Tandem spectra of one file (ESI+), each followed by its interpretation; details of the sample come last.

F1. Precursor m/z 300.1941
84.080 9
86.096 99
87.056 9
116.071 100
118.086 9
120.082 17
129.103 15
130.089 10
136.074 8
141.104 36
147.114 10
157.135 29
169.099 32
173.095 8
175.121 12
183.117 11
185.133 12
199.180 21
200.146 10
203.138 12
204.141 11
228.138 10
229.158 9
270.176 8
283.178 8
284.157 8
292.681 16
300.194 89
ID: Likely formula C14H25N3O4 ([M+H]+, ion C14H26N3O4+). Eluted at 2.0 min.

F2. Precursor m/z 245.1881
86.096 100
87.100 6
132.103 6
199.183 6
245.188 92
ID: Level 2: Leucylleucine | C12H24N2O3 | [M+H]+ | CC(C)CC(N)C(=O)NC(CC(C)C)C(=O)O The isomer H-Leu-Ile-OH (CCC(C)C(NC(=O)C(N)CC(C)C)C(=O)O) fits about as well. Eluted at 2.1 min.

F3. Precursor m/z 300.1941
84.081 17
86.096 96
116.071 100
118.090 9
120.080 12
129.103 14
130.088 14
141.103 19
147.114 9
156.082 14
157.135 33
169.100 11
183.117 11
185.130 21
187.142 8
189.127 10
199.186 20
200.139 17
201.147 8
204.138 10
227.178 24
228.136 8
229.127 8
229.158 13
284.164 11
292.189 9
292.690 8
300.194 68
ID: Likely formula C14H25N3O4 ([M+H]+, ion C14H26N3O4+). Eluted at 2.1 min.

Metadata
Sample origin: Mus musculus
Instrument: maXis
Preparation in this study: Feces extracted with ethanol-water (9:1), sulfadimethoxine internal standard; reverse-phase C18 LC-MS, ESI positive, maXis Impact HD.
Extract: ethanol-water (9:1)
Method: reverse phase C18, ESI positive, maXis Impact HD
Antibiotics: none
Health: NASH, HCC, CD8KO
Time: 11 months
Material: feces
Genotype: Cd8a knockout
Strain: C57Bl/6
Treatment: high-fat diet
Title: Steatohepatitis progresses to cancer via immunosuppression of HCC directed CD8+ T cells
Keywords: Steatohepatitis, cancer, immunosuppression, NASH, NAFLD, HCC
